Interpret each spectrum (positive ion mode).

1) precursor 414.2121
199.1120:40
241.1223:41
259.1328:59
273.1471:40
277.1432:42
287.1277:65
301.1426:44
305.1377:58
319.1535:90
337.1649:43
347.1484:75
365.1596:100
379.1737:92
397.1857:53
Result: Ion C20H32NO8+, likely [M+NH4]+ of C20H28O8; structure open. (p = 0.94). Retention 8.2 min.
Peak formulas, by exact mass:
  397.1857 = C20H29O8+
  379.1737 = C20H27O7+
  365.1596 = C19H25O7+
  347.1484 = C19H23O6+
  337.1649 = C18H25O6+
  319.1535 = C18H23O5+
  305.1377 = C17H21O5+
  301.1426 = C18H21O4+
  287.1277 = C17H19O4+
  277.1432 = C16H21O4+
  273.1471 = C17H21O3+
  199.1120 = C14H15O+

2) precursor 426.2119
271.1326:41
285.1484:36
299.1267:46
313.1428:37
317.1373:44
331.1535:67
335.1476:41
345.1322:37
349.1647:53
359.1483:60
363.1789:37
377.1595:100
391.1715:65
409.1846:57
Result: Ion C21H32NO8+, likely [M+NH4]+ of C21H28O8; structure open. (p = 0.95). Retention 8.2 min.
Peak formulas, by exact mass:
  409.1846 = C21H29O8+
  377.1595 = C20H25O7+
  363.1789 = C20H27O6+
  359.1483 = C20H23O6+
  349.1647 = C19H25O6+
  345.1322 = C19H21O6+
  335.1476 = C18H23O6+
  331.1535 = C19H23O5+
  317.1373 = C18H21O5+
  313.1428 = C19H21O4+
  299.1267 = C18H19O4+
  285.1484 = C18H21O3+

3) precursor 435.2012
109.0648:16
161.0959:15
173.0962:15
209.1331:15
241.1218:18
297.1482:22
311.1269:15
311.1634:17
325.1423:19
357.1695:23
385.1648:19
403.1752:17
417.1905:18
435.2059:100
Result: Unknown. Retention 8.3 min.

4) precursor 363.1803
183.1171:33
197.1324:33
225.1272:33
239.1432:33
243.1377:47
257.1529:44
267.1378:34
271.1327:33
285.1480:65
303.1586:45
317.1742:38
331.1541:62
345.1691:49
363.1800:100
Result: Ion formula C20H27O6+; adduct and structure open. (p = 1.00). Retention 8.3 min.
Peak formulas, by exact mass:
  363.1800 = C20H27O6+ (precursor)
  345.1691 = C20H25O5+
  331.1541 = C19H23O5+
  317.1742 = C19H25O4+
  303.1586 = C18H23O4+
  285.1480 = C18H21O3+
  271.1327 = C17H19O3+
  267.1378 = C18H19O2+
  257.1529 = C17H21O2+
  243.1377 = C16H19O2+
  239.1432 = C17H19O+
  225.1272 = C16H17O+
  197.1324 = C15H17+
  183.1171 = C14H15+

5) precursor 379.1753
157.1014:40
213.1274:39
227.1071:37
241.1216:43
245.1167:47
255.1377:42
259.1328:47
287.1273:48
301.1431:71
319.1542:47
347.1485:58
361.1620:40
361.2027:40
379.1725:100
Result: Ion formula C20H27O7+; adduct and structure open. (p = 1.00). Retention 8.3 min.
Peak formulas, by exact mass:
  379.1725 = C20H27O7+ (precursor)
  347.1485 = C19H23O6+
  319.1542 = C18H23O5+
  301.1431 = C18H21O4+
  287.1273 = C17H19O4+
  259.1328 = C16H19O3+
  255.1377 = C17H19O2+
  245.1167 = C15H17O3+
  241.1216 = C16H17O2+
  227.1071 = C15H15O2+
  213.1274 = C15H17O+
  157.1014 = C12H13+

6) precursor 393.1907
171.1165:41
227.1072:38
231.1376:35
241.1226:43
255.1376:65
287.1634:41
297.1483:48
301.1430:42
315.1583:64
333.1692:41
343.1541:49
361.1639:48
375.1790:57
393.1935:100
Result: No confident match or formula. Retention 8.3 min.

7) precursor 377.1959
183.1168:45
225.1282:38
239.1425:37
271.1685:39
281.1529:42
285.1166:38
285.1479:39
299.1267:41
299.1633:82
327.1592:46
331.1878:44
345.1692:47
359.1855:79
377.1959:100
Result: Ion formula C21H29O6+; adduct and structure open. (p = 1.00). Retention 8.3 min.
Peak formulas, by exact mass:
  377.1959 = C21H29O6+ (precursor)
  359.1855 = C21H27O5+
  345.1692 = C20H25O5+
  327.1592 = C20H23O4+
  299.1633 = C19H23O3+
  299.1267 = C18H19O4+
  285.1479 = C18H21O3+
  281.1529 = C19H21O2+
  271.1685 = C18H23O2+
  239.1425 = C17H19O+
  225.1282 = C16H17O+
  183.1168 = C14H15+

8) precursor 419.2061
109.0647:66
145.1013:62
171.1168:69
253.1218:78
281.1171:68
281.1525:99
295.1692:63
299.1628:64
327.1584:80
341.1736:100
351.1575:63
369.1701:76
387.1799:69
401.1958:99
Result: Unassigned. Retention 8.3 min.

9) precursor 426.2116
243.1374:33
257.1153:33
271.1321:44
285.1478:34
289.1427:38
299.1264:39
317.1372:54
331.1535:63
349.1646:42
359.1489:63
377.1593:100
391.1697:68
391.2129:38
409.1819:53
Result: Ion C21H32NO8+, likely [M+NH4]+ of C21H28O8; structure open. (p = 0.92). Retention 8.4 min.
Peak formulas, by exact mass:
  377.1593 = C20H25O7+
  359.1489 = C20H23O6+
  349.1646 = C19H25O6+
  331.1535 = C19H23O5+
  317.1372 = C18H21O5+
  299.1264 = C18H19O4+
  289.1427 = C17H21O4+
  285.1478 = C18H21O3+
  243.1374 = C16H19O2+

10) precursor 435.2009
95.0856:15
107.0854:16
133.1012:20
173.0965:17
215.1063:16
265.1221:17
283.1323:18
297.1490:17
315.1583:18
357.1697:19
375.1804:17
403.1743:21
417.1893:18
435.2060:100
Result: Not annotated. Retention 8.4 min.

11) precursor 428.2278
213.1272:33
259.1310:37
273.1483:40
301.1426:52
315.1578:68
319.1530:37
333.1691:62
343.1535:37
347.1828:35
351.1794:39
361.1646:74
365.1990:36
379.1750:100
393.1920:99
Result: Ion C21H34NO8+, likely [M+NH4]+ of C21H30O8; structure open. (p = 0.95). Retention 8.4 min.
Peak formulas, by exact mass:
  393.1920 = C21H29O7+
  379.1750 = C20H27O7+
  361.1646 = C20H25O6+
  351.1794 = C19H27O6+
  343.1535 = C20H23O5+
  333.1691 = C19H25O5+
  319.1530 = C18H23O5+
  315.1578 = C19H23O4+
  301.1426 = C18H21O4+
  213.1272 = C15H17O+

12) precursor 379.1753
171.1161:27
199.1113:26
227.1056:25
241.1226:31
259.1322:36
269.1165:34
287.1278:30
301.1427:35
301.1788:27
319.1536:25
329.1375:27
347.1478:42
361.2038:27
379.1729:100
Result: Ion formula C20H27O7+; adduct and structure open. (p = 1.00) May be an in-source fragment of scan 11. Retention 8.4 min.
Peak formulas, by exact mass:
  379.1729 = C20H27O7+ (precursor)
  347.1478 = C19H23O6+
  329.1375 = C19H21O5+
  319.1536 = C18H23O5+
  301.1788 = C19H25O3+
  301.1427 = C18H21O4+
  287.1278 = C17H19O4+
  269.1165 = C17H17O3+
  259.1322 = C16H19O3+
  241.1226 = C16H17O2+
  227.1056 = C15H15O2+
  199.1113 = C14H15O+
  171.1161 = C13H15+

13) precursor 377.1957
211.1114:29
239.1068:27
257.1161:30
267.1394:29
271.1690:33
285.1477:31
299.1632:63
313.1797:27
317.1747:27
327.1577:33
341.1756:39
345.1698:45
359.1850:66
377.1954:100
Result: Ion formula C21H29O6+; adduct and structure open. (p = 1.00). Retention 8.4 min.
Peak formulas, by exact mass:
  377.1954 = C21H29O6+ (precursor)
  359.1850 = C21H27O5+
  345.1698 = C20H25O5+
  341.1756 = C21H25O4+
  327.1577 = C20H23O4+
  317.1747 = C19H25O4+
  313.1797 = C20H25O3+
  299.1632 = C19H23O3+
  285.1477 = C18H21O3+
  271.1690 = C18H23O2+
  257.1161 = C16H17O3+
  211.1114 = C15H15O+

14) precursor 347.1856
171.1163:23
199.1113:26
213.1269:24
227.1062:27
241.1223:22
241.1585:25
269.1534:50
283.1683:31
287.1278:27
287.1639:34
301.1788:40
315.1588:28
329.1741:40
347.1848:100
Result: Ion formula C20H27O5+; adduct and structure open. (p = 1.00). Retention 8.5 min.
Peak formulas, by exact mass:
  347.1848 = C20H27O5+ (precursor)
  329.1741 = C20H25O4+
  315.1588 = C19H23O4+
  301.1788 = C19H25O3+
  287.1639 = C18H23O3+
  287.1278 = C17H19O4+
  283.1683 = C19H23O2+
  269.1534 = C18H21O2+
  241.1585 = C17H21O+
  241.1223 = C16H17O2+
  227.1062 = C15H15O2+
  213.1269 = C15H17O+
  199.1113 = C14H15O+
  171.1163 = C13H15+

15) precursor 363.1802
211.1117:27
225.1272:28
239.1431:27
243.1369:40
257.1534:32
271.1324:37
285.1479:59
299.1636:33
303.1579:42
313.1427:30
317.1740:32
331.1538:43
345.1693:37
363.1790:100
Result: Ion formula C20H27O6+; adduct and structure open. (p = 1.00). Retention 8.5 min.
Peak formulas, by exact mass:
  363.1790 = C20H27O6+ (precursor)
  345.1693 = C20H25O5+
  331.1538 = C19H23O5+
  317.1740 = C19H25O4+
  313.1427 = C19H21O4+
  303.1579 = C18H23O4+
  299.1636 = C19H23O3+
  285.1479 = C18H21O3+
  271.1324 = C17H19O3+
  257.1534 = C17H21O2+
  243.1369 = C16H19O2+
  239.1431 = C17H19O+
  225.1272 = C16H17O+
  211.1117 = C15H15O+

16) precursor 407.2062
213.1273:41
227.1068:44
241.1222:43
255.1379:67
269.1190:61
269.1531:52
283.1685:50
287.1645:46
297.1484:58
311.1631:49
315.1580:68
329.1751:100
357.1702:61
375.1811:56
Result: No annotation. Retention 8.5 min.

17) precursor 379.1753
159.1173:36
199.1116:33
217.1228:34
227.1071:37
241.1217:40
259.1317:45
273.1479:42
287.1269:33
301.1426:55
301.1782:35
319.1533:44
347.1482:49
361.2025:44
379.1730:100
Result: Ion C20H27O7+, likely [M+H]+ of C20H26O7; structure open. (p = 0.73). Retention 8.5 min.
Peak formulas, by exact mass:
  379.1730 = C20H27O7+ (precursor)
  347.1482 = C19H23O6+
  319.1533 = C18H23O5+
  301.1782 = C19H25O3+
  301.1426 = C18H21O4+
  287.1269 = C17H19O4+
  273.1479 = C17H21O3+
  259.1317 = C16H19O3+
  241.1217 = C16H17O2+
  227.1071 = C15H15O2+
  217.1228 = C14H17O2+
  199.1116 = C14H15O+
  159.1173 = C12H15+

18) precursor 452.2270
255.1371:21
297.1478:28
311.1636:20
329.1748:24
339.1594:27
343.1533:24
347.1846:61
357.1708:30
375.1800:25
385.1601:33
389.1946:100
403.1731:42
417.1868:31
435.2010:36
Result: Ion C23H34NO8+, likely [M+NH4]+ of C23H30O8; structure open. (p = 0.90). Retention 8.5 min.
Peak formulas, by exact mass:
  435.2010 = C23H31O8+
  403.1731 = C22H27O7+
  389.1946 = C22H29O6+
  375.1800 = C21H27O6+
  357.1708 = C21H25O5+
  347.1846 = C20H27O5+
  343.1533 = C20H23O5+
  339.1594 = C21H23O4+
  329.1748 = C20H25O4+
  311.1636 = C20H23O3+
  255.1371 = C17H19O2+

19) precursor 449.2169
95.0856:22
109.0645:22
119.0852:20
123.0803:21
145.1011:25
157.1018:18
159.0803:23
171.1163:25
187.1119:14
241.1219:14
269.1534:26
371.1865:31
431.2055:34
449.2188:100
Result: Ion C24H33O8+, likely [M+H]+ of C24H32O8; structure open. (p = 0.83). Retention 8.6 min.
Ranked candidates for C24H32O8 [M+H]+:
  0.05 CC(=O)OC1CC(C)C2CC3OC(=O)CC4C(C)C(=O)C(OC(C)=O)C(C2(C)C1=O)C34C
  0.04 CCOC12CC3C(CCC4C(C(=O)OC)(C(=O)OC)CCCC34C=O)C(C)C1=CC(=O)O2
  0.04 COC1=CC(C)C2CC3OC(=O)CC4(O)C(C)=C(OC)C(OC(C)=O)C(C2(C)C1=O)C34C (in silico)
  0.87 other
Peak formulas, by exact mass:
  449.2188 = C24H33O8+ (precursor)
  431.2055 = C24H31O7+
  371.1865 = C22H27O5+
  269.1534 = C18H21O2+
  241.1219 = C16H17O2+
  187.1119 = C13H15O+
  171.1163 = C13H15+
  159.0803 = C11H11O+
  157.1018 = C12H13+
  145.1011 = C11H13+
  123.0803 = C8H11O+
  119.0852 = C9H11+
  109.0645 = C7H9O+
  95.0856 = C7H11+

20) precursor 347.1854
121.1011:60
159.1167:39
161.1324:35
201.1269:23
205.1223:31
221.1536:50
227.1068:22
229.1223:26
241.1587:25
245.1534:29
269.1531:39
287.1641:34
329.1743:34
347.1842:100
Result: Ion formula C20H27O5+; adduct and structure open. (p = 1.00). Retention 8.6 min.
Peak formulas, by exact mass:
  347.1842 = C20H27O5+ (precursor)
  329.1743 = C20H25O4+
  287.1641 = C18H23O3+
  269.1531 = C18H21O2+
  245.1534 = C16H21O2+
  241.1587 = C17H21O+
  229.1223 = C15H17O2+
  227.1068 = C15H15O2+
  221.1536 = C14H21O2+
  205.1223 = C13H17O2+
  201.1269 = C14H17O+
  161.1324 = C12H17+
  159.1167 = C12H15+
  121.1011 = C9H13+

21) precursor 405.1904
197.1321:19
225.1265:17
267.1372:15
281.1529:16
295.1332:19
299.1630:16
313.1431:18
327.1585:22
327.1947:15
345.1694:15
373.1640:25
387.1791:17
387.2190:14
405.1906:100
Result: Ion formula C22H29O7+; adduct and structure open. (p = 1.00). Retention 8.6 min.
Peak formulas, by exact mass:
  405.1906 = C22H29O7+ (precursor)
  387.1791 = C22H27O6+
  373.1640 = C21H25O6+
  345.1694 = C20H25O5+
  327.1947 = C21H27O3+
  327.1585 = C20H23O4+
  313.1431 = C19H21O4+
  299.1630 = C19H23O3+
  295.1332 = C19H19O3+
  281.1529 = C19H21O2+
  267.1372 = C18H19O2+
  225.1265 = C16H17O+
  197.1321 = C15H17+

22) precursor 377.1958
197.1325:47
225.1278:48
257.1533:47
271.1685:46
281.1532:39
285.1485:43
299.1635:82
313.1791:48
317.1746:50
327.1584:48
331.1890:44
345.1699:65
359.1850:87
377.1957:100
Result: Ion C21H29O6+, likely [M+H]+ of C21H28O6; structure open. (p = 0.87). Retention 8.6 min.
Peak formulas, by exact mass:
  377.1957 = C21H29O6+ (precursor)
  359.1850 = C21H27O5+
  345.1699 = C20H25O5+
  331.1890 = C20H27O4+
  327.1584 = C20H23O4+
  317.1746 = C19H25O4+
  313.1791 = C20H25O3+
  299.1635 = C19H23O3+
  285.1485 = C18H21O3+
  281.1532 = C19H21O2+
  271.1685 = C18H23O2+
  257.1533 = C17H21O2+
  225.1278 = C16H17O+
  197.1325 = C15H17+

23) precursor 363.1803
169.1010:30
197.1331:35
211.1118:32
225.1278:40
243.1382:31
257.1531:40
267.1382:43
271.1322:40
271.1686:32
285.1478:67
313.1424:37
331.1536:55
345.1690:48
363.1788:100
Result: Ion formula C20H27O6+; adduct and structure open. (p = 1.00). Retention 8.6 min.
Peak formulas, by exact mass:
  363.1788 = C20H27O6+ (precursor)
  345.1690 = C20H25O5+
  331.1536 = C19H23O5+
  313.1424 = C19H21O4+
  285.1478 = C18H21O3+
  271.1686 = C18H23O2+
  271.1322 = C17H19O3+
  267.1382 = C18H19O2+
  257.1531 = C17H21O2+
  243.1382 = C16H19O2+
  225.1278 = C16H17O+
  211.1118 = C15H15O+
  197.1331 = C15H17+
  169.1010 = C13H13+

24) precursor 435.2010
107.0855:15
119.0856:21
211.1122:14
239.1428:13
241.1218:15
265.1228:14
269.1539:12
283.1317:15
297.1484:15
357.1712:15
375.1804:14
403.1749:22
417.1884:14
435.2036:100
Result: Ion formula C23H31O8+; adduct and structure open. (p = 0.98). Retention 8.7 min.
Peak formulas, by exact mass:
  435.2036 = C23H31O8+ (precursor)
  417.1884 = C23H29O7+
  403.1749 = C22H27O7+
  375.1804 = C21H27O6+
  357.1712 = C21H25O5+
  297.1484 = C19H21O3+
  283.1317 = C18H19O3+
  269.1539 = C18H21O2+
  241.1218 = C16H17O2+
  239.1428 = C17H19O+
  211.1122 = C15H15O+
  119.0856 = C9H11+
  107.0855 = C8H11+

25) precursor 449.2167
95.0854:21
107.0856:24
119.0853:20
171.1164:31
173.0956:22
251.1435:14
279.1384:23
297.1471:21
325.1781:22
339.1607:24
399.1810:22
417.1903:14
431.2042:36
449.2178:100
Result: Ion C24H33O8+, likely [M+H]+ of C24H32O8; structure open. (p = 0.83). Retention 8.7 min.
Peak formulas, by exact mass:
  449.2178 = C24H33O8+ (precursor)
  431.2042 = C24H31O7+
  417.1903 = C23H29O7+
  399.1810 = C23H27O6+
  325.1781 = C21H25O3+
  297.1471 = C19H21O3+
  251.1435 = C18H19O+
  173.0956 = C12H13O+
  171.1164 = C13H15+
  119.0853 = C9H11+
  107.0856 = C8H11+
  95.0854 = C7H11+

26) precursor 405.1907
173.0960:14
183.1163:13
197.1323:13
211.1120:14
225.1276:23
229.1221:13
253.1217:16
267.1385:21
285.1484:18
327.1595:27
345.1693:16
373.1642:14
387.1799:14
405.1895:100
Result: Ion formula C22H29O7+; adduct and structure open. (p = 1.00). Retention 8.7 min.
Peak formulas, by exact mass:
  405.1895 = C22H29O7+ (precursor)
  387.1799 = C22H27O6+
  373.1642 = C21H25O6+
  345.1693 = C20H25O5+
  327.1595 = C20H23O4+
  285.1484 = C18H21O3+
  267.1385 = C18H19O2+
  253.1217 = C17H17O2+
  229.1221 = C15H17O2+
  225.1276 = C16H17O+
  211.1120 = C15H15O+
  197.1323 = C15H17+
  183.1163 = C14H15+
  173.0960 = C12H13O+

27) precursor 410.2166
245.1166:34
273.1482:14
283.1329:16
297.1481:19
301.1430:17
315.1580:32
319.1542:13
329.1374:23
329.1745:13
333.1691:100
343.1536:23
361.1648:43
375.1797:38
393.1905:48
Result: Ion C21H32NO7+, likely [M+NH4]+ of C21H28O7; structure open. (p = 0.96). Retention 8.8 min.
Peak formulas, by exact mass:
  393.1905 = C21H29O7+
  375.1797 = C21H27O6+
  361.1648 = C20H25O6+
  343.1536 = C20H23O5+
  333.1691 = C19H25O5+
  329.1745 = C20H25O4+
  329.1374 = C19H21O5+
  319.1542 = C18H23O5+
  315.1580 = C19H23O4+
  301.1430 = C18H21O4+
  297.1481 = C19H21O3+
  283.1329 = C18H19O3+
  273.1482 = C17H21O3+
  245.1166 = C15H17O3+

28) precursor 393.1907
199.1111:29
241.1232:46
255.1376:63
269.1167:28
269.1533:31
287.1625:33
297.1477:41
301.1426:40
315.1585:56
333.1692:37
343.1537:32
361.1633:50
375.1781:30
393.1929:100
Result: Ion formula C21H29O7+; adduct and structure open. (p = 1.00). Retention 8.8 min.
Peak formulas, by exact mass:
  393.1929 = C21H29O7+ (precursor)
  375.1781 = C21H27O6+
  361.1633 = C20H25O6+
  343.1537 = C20H23O5+
  333.1692 = C19H25O5+
  315.1585 = C19H23O4+
  301.1426 = C18H21O4+
  297.1477 = C19H21O3+
  287.1625 = C18H23O3+
  269.1533 = C18H21O2+
  255.1376 = C17H19O2+
  241.1232 = C16H17O2+
  199.1111 = C14H15O+

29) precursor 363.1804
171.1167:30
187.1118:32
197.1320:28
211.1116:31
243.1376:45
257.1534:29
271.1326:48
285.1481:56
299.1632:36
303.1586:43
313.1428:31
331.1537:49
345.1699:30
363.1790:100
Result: Ion C20H27O6+, likely [M+H]+ of C20H26O6; structure open. (p = 0.84). Retention 8.8 min.
Peak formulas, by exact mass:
  363.1790 = C20H27O6+ (precursor)
  345.1699 = C20H25O5+
  331.1537 = C19H23O5+
  313.1428 = C19H21O4+
  303.1586 = C18H23O4+
  299.1632 = C19H23O3+
  285.1481 = C18H21O3+
  271.1326 = C17H19O3+
  257.1534 = C17H21O2+
  243.1376 = C16H19O2+
  211.1116 = C15H15O+
  197.1320 = C15H17+
  187.1118 = C13H15O+
  171.1167 = C13H15+

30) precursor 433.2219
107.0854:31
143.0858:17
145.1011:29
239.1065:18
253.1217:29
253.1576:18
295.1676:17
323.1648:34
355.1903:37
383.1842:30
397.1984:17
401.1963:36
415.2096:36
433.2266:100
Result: Ion C24H33O7+, likely [M+H]+ of C24H32O7; structure open. (p = 0.71). Retention 8.8 min.
Ranked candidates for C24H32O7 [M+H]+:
  0.08 Eplerenone hydroxy acid, COC(=O)C1CC2=CC(=O)CCC2(C)C23OC2CC2(C)C(CCC2(O)CCC(=O)O)C13
  0.05 Chrolactomycin, C=C1C(=O)C2(OC)C(=O)OC34CC(C)C(C(=O)O)=CC3CCCC(C)CC(C)C1OC24
  0.87 other
Peak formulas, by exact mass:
  433.2266 = C24H33O7+ (precursor)
  415.2096 = C24H31O6+
  401.1963 = C23H29O6+
  383.1842 = C23H27O5+
  355.1903 = C22H27O4+
  323.1648 = C21H23O3+
  295.1676 = C20H23O2+
  253.1576 = C18H21O+
  253.1217 = C17H17O2+
  239.1065 = C16H15O2+
  145.1011 = C11H13+
  143.0858 = C11H11+
  107.0854 = C8H11+

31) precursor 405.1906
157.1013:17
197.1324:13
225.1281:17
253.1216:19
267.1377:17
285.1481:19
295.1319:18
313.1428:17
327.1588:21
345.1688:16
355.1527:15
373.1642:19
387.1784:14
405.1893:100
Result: Ion formula C22H29O7+; adduct and structure open. (p = 1.00). Retention 8.9 min.
Peak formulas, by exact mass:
  405.1893 = C22H29O7+ (precursor)
  387.1784 = C22H27O6+
  373.1642 = C21H25O6+
  355.1527 = C21H23O5+
  345.1688 = C20H25O5+
  327.1588 = C20H23O4+
  313.1428 = C19H21O4+
  295.1319 = C19H19O3+
  285.1481 = C18H21O3+
  267.1377 = C18H19O2+
  253.1216 = C17H17O2+
  225.1281 = C16H17O+
  197.1324 = C15H17+
  157.1013 = C12H13+

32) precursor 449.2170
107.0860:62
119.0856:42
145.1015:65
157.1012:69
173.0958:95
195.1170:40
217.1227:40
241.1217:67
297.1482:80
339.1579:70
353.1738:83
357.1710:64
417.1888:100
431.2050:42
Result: No confident match or formula. Retention 8.9 min.

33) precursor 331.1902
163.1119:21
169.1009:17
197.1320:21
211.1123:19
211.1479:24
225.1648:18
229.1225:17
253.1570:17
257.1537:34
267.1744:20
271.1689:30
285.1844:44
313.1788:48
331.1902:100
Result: Ion formula C20H27O4+; adduct and structure open. (p = 1.00). Retention 8.9 min.
Peak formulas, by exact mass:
  331.1902 = C20H27O4+ (precursor)
  313.1788 = C20H25O3+
  285.1844 = C19H25O2+
  271.1689 = C18H23O2+
  267.1744 = C19H23O+
  257.1537 = C17H21O2+
  229.1225 = C15H17O2+
  211.1479 = C16H19+
  211.1123 = C15H15O+
  197.1320 = C15H17+
  169.1009 = C13H13+
  163.1119 = C11H15O+

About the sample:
Source given for the study: environmental samples
Mass spectrometer: Q Exactive
Preparation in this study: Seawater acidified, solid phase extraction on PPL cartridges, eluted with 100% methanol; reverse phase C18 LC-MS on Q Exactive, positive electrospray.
Run details: extract: solid phase extraction (PPL), methanol; material: dissolved organic matter from seawater (PPL extract); method: C18 reverse phase, Q Exactive, positive ESI
Title: Lab ETNP 2017 and 2018
Repository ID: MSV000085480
